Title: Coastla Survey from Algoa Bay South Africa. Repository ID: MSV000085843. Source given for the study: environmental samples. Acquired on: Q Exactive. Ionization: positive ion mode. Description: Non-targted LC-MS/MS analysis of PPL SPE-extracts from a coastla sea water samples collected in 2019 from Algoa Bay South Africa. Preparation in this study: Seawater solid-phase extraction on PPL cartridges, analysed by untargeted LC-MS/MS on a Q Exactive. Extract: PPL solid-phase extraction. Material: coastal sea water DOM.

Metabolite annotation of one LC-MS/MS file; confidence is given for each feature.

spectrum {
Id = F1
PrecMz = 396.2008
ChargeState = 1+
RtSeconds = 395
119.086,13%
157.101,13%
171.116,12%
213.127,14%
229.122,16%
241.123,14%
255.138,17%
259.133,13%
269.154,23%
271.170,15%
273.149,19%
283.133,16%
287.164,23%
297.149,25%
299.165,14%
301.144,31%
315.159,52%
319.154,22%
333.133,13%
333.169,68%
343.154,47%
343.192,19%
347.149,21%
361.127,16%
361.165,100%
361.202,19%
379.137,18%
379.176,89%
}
Likely formula C20H26O7 ([M+NH4]+, ion C20H30NO7+).
Peaks:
119.086: C9H11+
157.101: C12H13+
171.116: C13H15+
213.127: C15H17O+
229.122: C15H17O2+
255.138: C17H19O2+
259.133: C16H19O3+
269.154: C18H21O2+
271.170: C18H23O2+
273.149: C17H21O3+
283.133: C18H19O3+
287.164: C18H23O3+
297.149: C19H21O3+
299.165: C19H23O3+
301.144: C18H21O4+
315.159: C19H23O4+
319.154: C18H23O5+
333.133: C18H21O6+
333.169: C19H25O5+
343.154: C20H23O5+
347.149: C19H23O6+
361.165: C20H25O6+
379.176: C20H27O7+

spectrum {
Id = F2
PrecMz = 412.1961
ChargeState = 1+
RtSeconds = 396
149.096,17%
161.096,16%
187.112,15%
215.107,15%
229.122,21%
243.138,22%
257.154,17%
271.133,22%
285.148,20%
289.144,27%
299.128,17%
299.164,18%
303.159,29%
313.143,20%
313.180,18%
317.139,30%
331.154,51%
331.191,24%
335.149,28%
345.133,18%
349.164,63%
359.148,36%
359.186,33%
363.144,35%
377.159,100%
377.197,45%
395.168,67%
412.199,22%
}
Likely formula C20H26O8 ([M+NH4]+, ion C20H30NO8+).
Peaks:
187.112: C13H15O+
215.107: C14H15O2+
229.122: C15H17O2+
243.138: C16H19O2+
257.154: C17H21O2+
271.133: C17H19O3+
285.148: C18H21O3+
289.144: C17H21O4+
299.128: C18H19O4+
299.164: C19H23O3+
303.159: C18H23O4+
313.143: C19H21O4+
317.139: C18H21O5+
331.154: C19H23O5+
335.149: C18H23O6+
345.133: C19H21O6+
349.164: C19H25O6+
363.144: C19H23O7+
377.159: C20H25O7+
412.199: C20H30NO8+ precursor

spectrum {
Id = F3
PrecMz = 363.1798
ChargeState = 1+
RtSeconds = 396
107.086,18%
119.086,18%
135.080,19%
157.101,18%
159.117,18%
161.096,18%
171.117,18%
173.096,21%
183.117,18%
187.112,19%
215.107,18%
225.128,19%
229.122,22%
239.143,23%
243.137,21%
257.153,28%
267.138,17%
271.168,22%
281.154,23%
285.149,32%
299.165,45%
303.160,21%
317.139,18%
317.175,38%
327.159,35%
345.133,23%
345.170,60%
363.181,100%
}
The ion is C20H27O6+.
Peaks:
107.086: C8H11+
119.086: C9H11+
157.101: C12H13+
171.117: C13H15+
183.117: C14H15+
187.112: C13H15O+
215.107: C14H15O2+
225.128: C16H17O+
229.122: C15H17O2+
239.143: C17H19O+
243.137: C16H19O2+
257.153: C17H21O2+
267.138: C18H19O2+
281.154: C19H21O2+
285.149: C18H21O3+
299.165: C19H23O3+
303.160: C18H23O4+
317.139: C18H21O5+
317.175: C19H25O4+
327.159: C20H23O4+
345.170: C20H25O5+
363.181: C20H27O6+ precursor

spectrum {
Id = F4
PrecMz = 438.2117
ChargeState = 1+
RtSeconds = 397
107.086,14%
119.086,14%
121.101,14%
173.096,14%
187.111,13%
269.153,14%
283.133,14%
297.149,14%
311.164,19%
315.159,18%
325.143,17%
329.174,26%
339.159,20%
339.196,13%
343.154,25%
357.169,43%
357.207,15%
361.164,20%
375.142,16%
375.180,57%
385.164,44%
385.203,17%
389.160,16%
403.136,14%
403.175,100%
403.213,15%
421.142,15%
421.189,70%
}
Likely formula C22H28O8 ([M+NH4]+, ion C22H32NO8+).
Peaks:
107.086: C8H11+
119.086: C9H11+
187.111: C13H15O+
269.153: C18H21O2+
297.149: C19H21O3+
311.164: C20H23O3+
315.159: C19H23O4+
325.143: C20H21O4+
329.174: C20H25O4+
339.159: C21H23O4+
343.154: C20H23O5+
357.169: C21H25O5+
361.164: C20H25O6+
375.180: C21H27O6+
385.164: C22H25O6+
389.160: C21H25O7+
403.175: C22H27O7+

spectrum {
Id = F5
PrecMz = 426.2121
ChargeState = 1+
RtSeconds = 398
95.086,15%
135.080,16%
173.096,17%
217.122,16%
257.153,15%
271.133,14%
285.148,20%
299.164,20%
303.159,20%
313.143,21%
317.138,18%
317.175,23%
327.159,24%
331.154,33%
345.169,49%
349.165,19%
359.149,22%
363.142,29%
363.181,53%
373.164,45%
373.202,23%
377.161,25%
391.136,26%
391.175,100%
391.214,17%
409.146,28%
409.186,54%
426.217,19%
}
Likely formula C21H28O8 ([M+NH4]+, ion C21H32NO8+).
Peaks:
95.086: C7H11+
217.122: C14H17O2+
257.153: C17H21O2+
285.148: C18H21O3+
299.164: C19H23O3+
303.159: C18H23O4+
313.143: C19H21O4+
317.138: C18H21O5+
317.175: C19H25O4+
327.159: C20H23O4+
331.154: C19H23O5+
345.169: C20H25O5+
349.165: C19H25O6+
359.149: C20H23O6+
363.181: C20H27O6+
373.164: C21H25O6+
391.175: C21H27O7+
409.186: C21H29O8+
426.217: C21H32NO8+ precursor

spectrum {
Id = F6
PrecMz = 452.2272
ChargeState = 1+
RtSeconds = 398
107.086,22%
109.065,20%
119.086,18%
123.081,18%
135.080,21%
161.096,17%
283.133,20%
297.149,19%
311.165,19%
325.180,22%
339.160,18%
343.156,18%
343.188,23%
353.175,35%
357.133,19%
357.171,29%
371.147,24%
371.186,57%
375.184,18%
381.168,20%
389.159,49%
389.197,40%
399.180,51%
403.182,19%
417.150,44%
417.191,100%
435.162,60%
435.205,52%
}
Likely formula C23H30O8 ([M+NH4]+, ion C23H34NO8+).
Peaks:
107.086: C8H11+
109.065: C7H9O+
119.086: C9H11+
311.165: C20H23O3+
325.180: C21H25O3+
339.160: C21H23O4+
353.175: C22H25O4+
357.133: C20H21O6+
357.171: C21H25O5+
371.186: C22H27O5+
389.159: C21H25O7+
399.180: C23H27O6+
417.191: C23H29O7+

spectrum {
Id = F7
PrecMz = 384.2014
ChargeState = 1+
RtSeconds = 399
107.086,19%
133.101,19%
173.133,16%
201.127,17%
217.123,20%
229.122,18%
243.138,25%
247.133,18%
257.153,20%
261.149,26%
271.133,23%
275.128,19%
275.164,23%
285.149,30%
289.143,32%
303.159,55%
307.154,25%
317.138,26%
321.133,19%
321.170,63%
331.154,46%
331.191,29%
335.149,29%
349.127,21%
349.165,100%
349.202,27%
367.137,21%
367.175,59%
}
Likely formula C19H26O7 ([M+NH4]+, ion C19H30NO7+).
Peaks:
107.086: C8H11+
173.133: C13H17+
201.127: C14H17O+
217.123: C14H17O2+
243.138: C16H19O2+
247.133: C15H19O3+
257.153: C17H21O2+
261.149: C16H21O3+
271.133: C17H19O3+
275.128: C16H19O4+
275.164: C17H23O3+
285.149: C18H21O3+
289.143: C17H21O4+
303.159: C18H23O4+
307.154: C17H23O5+
317.138: C18H21O5+
321.133: C17H21O6+
321.170: C18H25O5+
331.154: C19H23O5+
335.149: C18H23O6+
349.165: C19H25O6+
367.175: C19H27O7+

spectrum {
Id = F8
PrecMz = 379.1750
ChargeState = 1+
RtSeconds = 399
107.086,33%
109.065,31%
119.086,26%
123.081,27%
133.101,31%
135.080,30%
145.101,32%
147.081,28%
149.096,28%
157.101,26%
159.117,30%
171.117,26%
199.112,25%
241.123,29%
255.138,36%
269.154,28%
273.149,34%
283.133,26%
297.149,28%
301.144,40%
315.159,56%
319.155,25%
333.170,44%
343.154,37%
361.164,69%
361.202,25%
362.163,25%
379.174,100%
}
The ion is C20H27O7+.
Peaks:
107.086: C8H11+
109.065: C7H9O+
119.086: C9H11+
147.081: C10H11O+
157.101: C12H13+
171.117: C13H15+
199.112: C14H15O+
241.123: C16H17O2+
255.138: C17H19O2+
269.154: C18H21O2+
273.149: C17H21O3+
283.133: C18H19O3+
297.149: C19H21O3+
301.144: C18H21O4+
315.159: C19H23O4+
319.155: C18H23O5+
333.170: C19H25O5+
343.154: C20H23O5+
361.164: C20H25O6+
379.174: C20H27O7+ precursor

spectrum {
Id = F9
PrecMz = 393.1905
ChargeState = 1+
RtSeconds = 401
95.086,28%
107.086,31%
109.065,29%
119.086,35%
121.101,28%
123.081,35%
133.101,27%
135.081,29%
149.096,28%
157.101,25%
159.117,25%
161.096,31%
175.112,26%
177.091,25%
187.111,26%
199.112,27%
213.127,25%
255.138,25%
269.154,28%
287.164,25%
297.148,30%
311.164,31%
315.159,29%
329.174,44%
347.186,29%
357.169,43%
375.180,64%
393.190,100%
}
The ion is C21H29O7+.
Peaks:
95.086: C7H11+
107.086: C8H11+
109.065: C7H9O+
119.086: C9H11+
157.101: C12H13+
175.112: C12H15O+
177.091: C11H13O2+
187.111: C13H15O+
199.112: C14H15O+
213.127: C15H17O+
255.138: C17H19O2+
269.154: C18H21O2+
287.164: C18H23O3+
297.148: C19H21O3+
311.164: C20H23O3+
315.159: C19H23O4+
329.174: C20H25O4+
347.186: C20H27O5+
357.169: C21H25O5+
375.180: C21H27O6+
393.190: C21H29O7+ precursor

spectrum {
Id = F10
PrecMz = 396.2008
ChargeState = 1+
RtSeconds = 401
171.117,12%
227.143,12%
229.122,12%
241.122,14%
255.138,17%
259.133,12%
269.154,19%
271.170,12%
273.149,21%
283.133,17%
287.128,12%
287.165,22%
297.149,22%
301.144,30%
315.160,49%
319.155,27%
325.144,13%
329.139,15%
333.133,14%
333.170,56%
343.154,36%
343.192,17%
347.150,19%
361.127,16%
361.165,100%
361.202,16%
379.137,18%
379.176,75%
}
Likely formula C20H26O7 ([M+NH4]+, ion C20H30NO7+).
Peaks:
171.117: C13H15+
227.143: C16H19O+
229.122: C15H17O2+
255.138: C17H19O2+
259.133: C16H19O3+
269.154: C18H21O2+
271.170: C18H23O2+
273.149: C17H21O3+
283.133: C18H19O3+
287.128: C17H19O4+
287.165: C18H23O3+
297.149: C19H21O3+
301.144: C18H21O4+
315.160: C19H23O4+
319.155: C18H23O5+
325.144: C20H21O4+
329.139: C19H21O5+
333.133: C18H21O6+
333.170: C19H25O5+
343.154: C20H23O5+
347.150: C19H23O6+
361.165: C20H25O6+
379.176: C20H27O7+

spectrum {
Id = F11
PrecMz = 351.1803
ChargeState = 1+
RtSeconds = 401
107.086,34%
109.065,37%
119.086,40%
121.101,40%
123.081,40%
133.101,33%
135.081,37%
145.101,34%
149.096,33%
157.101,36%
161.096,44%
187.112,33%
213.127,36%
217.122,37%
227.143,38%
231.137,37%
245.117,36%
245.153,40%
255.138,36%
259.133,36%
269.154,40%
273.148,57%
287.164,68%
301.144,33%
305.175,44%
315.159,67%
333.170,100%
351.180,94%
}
Likely formula C19H26O6 ([M+H]+, ion C19H27O6+).
Peaks:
107.086: C8H11+
109.065: C7H9O+
119.086: C9H11+
157.101: C12H13+
187.112: C13H15O+
213.127: C15H17O+
217.122: C14H17O2+
227.143: C16H19O+
231.137: C15H19O2+
245.117: C15H17O3+
245.153: C16H21O2+
255.138: C17H19O2+
259.133: C16H19O3+
269.154: C18H21O2+
273.148: C17H21O3+
287.164: C18H23O3+
301.144: C18H21O4+
305.175: C18H25O4+
315.159: C19H23O4+
333.170: C19H25O5+
351.180: C19H27O6+ precursor

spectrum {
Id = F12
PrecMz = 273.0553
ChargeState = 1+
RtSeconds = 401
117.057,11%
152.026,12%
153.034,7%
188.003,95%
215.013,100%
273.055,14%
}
Ion formula probably C12H15Cl2N2O+.
Peaks:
117.057: C8H7N+•
152.026: C8H7ClN+
188.003: C8H8Cl2N+
215.013: C9H9Cl2N2+
273.055: C12H15Cl2N2O+ precursor

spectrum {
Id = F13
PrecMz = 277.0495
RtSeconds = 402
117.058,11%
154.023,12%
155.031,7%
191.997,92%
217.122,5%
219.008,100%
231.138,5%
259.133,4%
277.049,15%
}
Unknown.

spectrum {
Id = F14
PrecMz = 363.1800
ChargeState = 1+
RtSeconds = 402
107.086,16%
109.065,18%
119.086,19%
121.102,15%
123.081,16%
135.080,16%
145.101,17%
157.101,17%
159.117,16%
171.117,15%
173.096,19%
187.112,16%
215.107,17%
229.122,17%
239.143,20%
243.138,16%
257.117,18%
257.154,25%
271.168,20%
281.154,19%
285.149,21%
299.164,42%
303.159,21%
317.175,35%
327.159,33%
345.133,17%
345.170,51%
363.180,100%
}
The ion is C20H27O6+.
Peaks:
107.086: C8H11+
109.065: C7H9O+
119.086: C9H11+
157.101: C12H13+
171.117: C13H15+
187.112: C13H15O+
215.107: C14H15O2+
229.122: C15H17O2+
239.143: C17H19O+
243.138: C16H19O2+
257.117: C16H17O3+
257.154: C17H21O2+
281.154: C19H21O2+
285.149: C18H21O3+
299.164: C19H23O3+
303.159: C18H23O4+
317.175: C19H25O4+
327.159: C20H23O4+
345.170: C20H25O5+
363.180: C20H27O6+ precursor

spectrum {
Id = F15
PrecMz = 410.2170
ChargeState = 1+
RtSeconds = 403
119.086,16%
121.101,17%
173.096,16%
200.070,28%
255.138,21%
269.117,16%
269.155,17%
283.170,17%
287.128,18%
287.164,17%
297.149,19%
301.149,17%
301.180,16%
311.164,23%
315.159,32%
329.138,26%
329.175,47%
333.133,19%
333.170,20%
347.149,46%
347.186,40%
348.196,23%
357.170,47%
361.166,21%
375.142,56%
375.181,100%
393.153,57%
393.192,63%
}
The ion is C21H32NO7+.
Peaks:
119.086: C9H11+
200.070: C12H10NO2+
269.155: C18H21O2+
283.170: C19H23O2+
287.164: C18H23O3+
297.149: C19H21O3+
301.180: C19H25O3+
311.164: C20H23O3+
315.159: C19H23O4+
329.138: C19H21O5+
329.175: C20H25O4+
333.133: C18H21O6+
333.170: C19H25O5+
347.149: C19H23O6+
347.186: C20H27O5+
357.170: C21H25O5+
361.166: C20H25O6+
375.181: C21H27O6+
393.192: C21H29O7+

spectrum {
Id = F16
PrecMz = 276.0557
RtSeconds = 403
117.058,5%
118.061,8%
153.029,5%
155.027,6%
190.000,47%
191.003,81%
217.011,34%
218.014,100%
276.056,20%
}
Not annotated.

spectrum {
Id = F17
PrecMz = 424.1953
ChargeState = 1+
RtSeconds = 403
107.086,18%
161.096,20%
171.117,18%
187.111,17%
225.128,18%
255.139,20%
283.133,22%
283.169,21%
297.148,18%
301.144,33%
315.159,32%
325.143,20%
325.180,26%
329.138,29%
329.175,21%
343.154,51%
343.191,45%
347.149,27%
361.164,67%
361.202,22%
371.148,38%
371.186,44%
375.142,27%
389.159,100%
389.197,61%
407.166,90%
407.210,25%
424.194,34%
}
Likely formula C21H26O8 ([M+NH4]+, ion C21H30NO8+).
Peaks:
107.086: C8H11+
171.117: C13H15+
187.111: C13H15O+
225.128: C16H17O+
255.139: C17H19O2+
283.133: C18H19O3+
283.169: C19H23O2+
297.148: C19H21O3+
301.144: C18H21O4+
315.159: C19H23O4+
325.143: C20H21O4+
329.138: C19H21O5+
329.175: C20H25O4+
343.154: C20H23O5+
347.149: C19H23O6+
361.164: C20H25O6+
371.148: C21H23O6+
389.159: C21H25O7+
424.194: C21H30NO8+ precursor

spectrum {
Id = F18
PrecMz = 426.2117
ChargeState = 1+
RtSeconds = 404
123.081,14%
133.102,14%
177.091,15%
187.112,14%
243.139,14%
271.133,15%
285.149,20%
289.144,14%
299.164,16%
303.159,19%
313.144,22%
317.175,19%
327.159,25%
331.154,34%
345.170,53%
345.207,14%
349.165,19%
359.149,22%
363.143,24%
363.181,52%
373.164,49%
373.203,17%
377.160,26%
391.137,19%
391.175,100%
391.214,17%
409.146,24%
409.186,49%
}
Likely formula C21H28O8 ([M+NH4]+, ion C21H32NO8+).
Peaks:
177.091: C11H13O2+
187.112: C13H15O+
285.149: C18H21O3+
289.144: C17H21O4+
299.164: C19H23O3+
303.159: C18H23O4+
313.144: C19H21O4+
317.175: C19H25O4+
327.159: C20H23O4+
331.154: C19H23O5+
345.170: C20H25O5+
349.165: C19H25O6+
359.149: C20H23O6+
363.181: C20H27O6+
373.164: C21H25O6+
377.160: C20H25O7+
391.175: C21H27O7+
409.186: C21H29O8+

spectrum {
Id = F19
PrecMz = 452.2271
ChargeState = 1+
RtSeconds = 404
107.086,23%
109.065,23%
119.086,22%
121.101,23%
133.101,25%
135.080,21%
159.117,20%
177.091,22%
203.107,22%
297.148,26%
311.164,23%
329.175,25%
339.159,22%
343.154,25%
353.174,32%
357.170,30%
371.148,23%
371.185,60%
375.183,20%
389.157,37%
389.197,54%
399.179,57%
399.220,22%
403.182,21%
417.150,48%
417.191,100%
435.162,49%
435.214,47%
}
Likely formula C23H30O8 ([M+NH4]+, ion C23H34NO8+).
Peaks:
107.086: C8H11+
109.065: C7H9O+
119.086: C9H11+
177.091: C11H13O2+
203.107: C13H15O2+
311.164: C20H23O3+
329.175: C20H25O4+
339.159: C21H23O4+
343.154: C20H23O5+
353.174: C22H25O4+
357.170: C21H25O5+
371.185: C22H27O5+
389.197: C22H29O6+
417.191: C23H29O7+

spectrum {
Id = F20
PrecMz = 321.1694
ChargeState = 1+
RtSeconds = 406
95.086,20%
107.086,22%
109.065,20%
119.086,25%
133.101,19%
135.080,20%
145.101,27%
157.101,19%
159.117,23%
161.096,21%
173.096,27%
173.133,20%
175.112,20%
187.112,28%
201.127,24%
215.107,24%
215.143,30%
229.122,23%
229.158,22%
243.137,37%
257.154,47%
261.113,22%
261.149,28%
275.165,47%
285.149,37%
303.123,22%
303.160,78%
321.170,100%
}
The ion is C18H25O5+.
Peaks:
95.086: C7H11+
107.086: C8H11+
109.065: C7H9O+
119.086: C9H11+
157.101: C12H13+
173.133: C13H17+
175.112: C12H15O+
187.112: C13H15O+
201.127: C14H17O+
215.107: C14H15O2+
215.143: C15H19O+
229.122: C15H17O2+
229.158: C16H21O+
243.137: C16H19O2+
257.154: C17H21O2+
261.113: C15H17O4+
261.149: C16H21O3+
275.165: C17H23O3+
285.149: C18H21O3+
303.160: C18H23O4+
321.170: C18H25O5+ precursor

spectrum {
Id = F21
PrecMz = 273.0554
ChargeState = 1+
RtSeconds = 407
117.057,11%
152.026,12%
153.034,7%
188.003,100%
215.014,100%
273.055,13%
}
Ion formula probably C12H15Cl2N2O+.
Peaks:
117.057: C8H7N+•
152.026: C8H7ClN+
188.003: C8H8Cl2N+
215.014: C9H9Cl2N2+
273.055: C12H15Cl2N2O+ precursor

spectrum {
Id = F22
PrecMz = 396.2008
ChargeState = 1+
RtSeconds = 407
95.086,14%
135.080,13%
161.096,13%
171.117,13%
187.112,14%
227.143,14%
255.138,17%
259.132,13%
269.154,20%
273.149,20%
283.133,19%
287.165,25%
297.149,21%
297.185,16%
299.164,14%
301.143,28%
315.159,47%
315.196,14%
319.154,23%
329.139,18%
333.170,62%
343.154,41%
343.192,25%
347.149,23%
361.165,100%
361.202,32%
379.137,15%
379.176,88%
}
Likely formula C20H26O7 ([M+NH4]+, ion C20H30NO7+).
Peaks:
95.086: C7H11+
171.117: C13H15+
187.112: C13H15O+
227.143: C16H19O+
255.138: C17H19O2+
259.132: C16H19O3+
269.154: C18H21O2+
273.149: C17H21O3+
283.133: C18H19O3+
287.165: C18H23O3+
297.149: C19H21O3+
299.164: C19H23O3+
301.143: C18H21O4+
315.159: C19H23O4+
319.154: C18H23O5+
329.139: C19H21O5+
333.170: C19H25O5+
343.154: C20H23O5+
347.149: C19H23O6+
361.165: C20H25O6+
379.176: C20H27O7+
